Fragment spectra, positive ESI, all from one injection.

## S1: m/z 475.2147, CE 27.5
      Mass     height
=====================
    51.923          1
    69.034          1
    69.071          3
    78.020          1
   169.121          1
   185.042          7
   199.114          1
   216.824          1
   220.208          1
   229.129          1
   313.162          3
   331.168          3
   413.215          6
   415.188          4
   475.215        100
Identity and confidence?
Likely formula C20H36O11 ([M+Na]+, ion C20H36NaO11+).
Assigned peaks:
- 69.034 C4H5O+
- 69.071 C5H9+
- 169.121 C8H18NaO2+
- 185.042 C6H10NaO5+
- 313.162 C14H26NaO6+
- 413.215 C19H34NaO8+
- 475.215 C20H36NaO11+ precursor

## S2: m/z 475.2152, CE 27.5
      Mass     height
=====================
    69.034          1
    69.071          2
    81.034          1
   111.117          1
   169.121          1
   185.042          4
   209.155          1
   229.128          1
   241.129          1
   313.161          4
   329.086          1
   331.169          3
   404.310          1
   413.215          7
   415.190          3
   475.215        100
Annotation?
Likely formula C20H36O11 ([M+Na]+, ion C20H36NaO11+).
Assigned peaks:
- 69.034 C4H5O+
- 69.071 C5H9+
- 81.034 C5H5O+
- 111.117 C8H15+
- 169.121 C8H18NaO2+
- 185.042 C6H10NaO5+
- 209.155 C13H21O2+
- 241.129 C9H21O7+
- 329.086 C12H18NaO9+
- 413.215 C19H34NaO8+
- 475.215 C20H36NaO11+ precursor

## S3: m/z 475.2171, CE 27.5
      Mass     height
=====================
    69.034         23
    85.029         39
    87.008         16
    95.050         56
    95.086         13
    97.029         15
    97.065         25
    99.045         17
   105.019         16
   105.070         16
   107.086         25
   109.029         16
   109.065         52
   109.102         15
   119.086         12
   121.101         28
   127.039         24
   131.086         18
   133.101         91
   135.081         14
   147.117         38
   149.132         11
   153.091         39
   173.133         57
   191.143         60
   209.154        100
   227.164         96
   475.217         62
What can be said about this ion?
Likely formula C22H34O11 ([M+H]+, ion C22H35O11+).
Assigned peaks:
- 69.034 C4H5O+
- 85.029 C4H5O2+
- 87.008 C3H3O3+
- 95.050 C6H7O+
- 95.086 C7H11+
- 97.029 C5H5O2+
- 97.065 C6H9O+
- 99.045 C5H7O2+
- 105.019 C3H5O4+
- 105.070 C8H9+
- 107.086 C8H11+
- 109.029 C6H5O2+
- 109.065 C7H9O+
- 109.102 C8H13+
- 119.086 C9H11+
- 121.101 C9H13+
- 127.039 C6H7O3+
- 131.086 C10H11+
- 133.101 C10H13+
- 135.081 C9H11O+
- 147.117 C11H15+
- 149.132 C11H17+
- 153.091 C9H13O2+
- 173.133 C13H17+
- 191.143 C13H19O+
- 209.154 C13H21O2+
- 227.164 C13H23O3+
- 475.217 C22H35O11+ precursor

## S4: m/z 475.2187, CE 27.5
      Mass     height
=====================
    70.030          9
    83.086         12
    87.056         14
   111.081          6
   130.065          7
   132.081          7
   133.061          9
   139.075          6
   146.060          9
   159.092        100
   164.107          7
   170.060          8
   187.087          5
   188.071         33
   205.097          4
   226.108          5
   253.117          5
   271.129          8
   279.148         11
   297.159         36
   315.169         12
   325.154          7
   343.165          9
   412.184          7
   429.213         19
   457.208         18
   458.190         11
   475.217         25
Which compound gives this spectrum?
Likely formula C23H30N4O7 ([M+H]+, ion C23H31N4O7+).
Chance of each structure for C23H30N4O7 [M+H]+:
- NC(=O)CC(NC(=O)CCCCCCC(=O)NC(Cc1c[nH]c2ccccc12)C(=O)O)C(=O)O (in silico), p=0.21
- other, p=0.79
Assigned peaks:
- 70.030 C3H4NO+
- 83.086 C6H11+
- 87.056 C3H7N2O+
- 111.081 C7H11O+
- 130.065 C9H8N+
- 132.081 C9H10N+
- 133.061 C4H9N2O3+
- 139.075 C8H11O2+
- 146.060 C9H8NO+
- 159.092 C10H11N2+
- 164.107 C10H14NO+
- 170.060 C11H8NO+
- 187.087 C11H11N2O+
- 188.071 C11H10NO2+
- 205.097 C11H13N2O2+
- 226.108 C11H16NO4+
- 271.129 C12H19N2O5+
- 297.159 C18H21N2O2+
- 315.169 C15H25NO6+•
- 325.154 C19H21N2O3+
- 343.165 C19H23N2O4+
- 429.213 C22H29N4O5+
- 457.208 C23H29N4O6+
- 475.217 C23H31N4O7+ precursor

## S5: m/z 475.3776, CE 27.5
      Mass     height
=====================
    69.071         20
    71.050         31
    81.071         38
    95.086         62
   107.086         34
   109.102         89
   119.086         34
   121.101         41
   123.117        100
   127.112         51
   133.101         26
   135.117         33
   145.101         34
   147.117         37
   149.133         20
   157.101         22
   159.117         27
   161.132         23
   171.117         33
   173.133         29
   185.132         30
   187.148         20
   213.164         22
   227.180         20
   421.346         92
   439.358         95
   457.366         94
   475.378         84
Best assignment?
The ion is C30H51O4+.
Assigned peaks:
- 69.071 C5H9+
- 71.050 C4H7O+
- 81.071 C6H9+
- 95.086 C7H11+
- 107.086 C8H11+
- 109.102 C8H13+
- 119.086 C9H11+
- 121.101 C9H13+
- 123.117 C9H15+
- 127.112 C8H15O+
- 133.101 C10H13+
- 135.117 C10H15+
- 145.101 C11H13+
- 147.117 C11H15+
- 149.133 C11H17+
- 157.101 C12H13+
- 159.117 C12H15+
- 161.132 C12H17+
- 171.117 C13H15+
- 173.133 C13H17+
- 185.132 C14H17+
- 187.148 C14H19+
- 213.164 C16H21+
- 227.180 C17H23+
- 439.358 C30H47O2+
- 475.378 C30H51O4+ precursor

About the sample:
Source given for the study: Astragalus membranaceus
MS platform: Q Exactive
Data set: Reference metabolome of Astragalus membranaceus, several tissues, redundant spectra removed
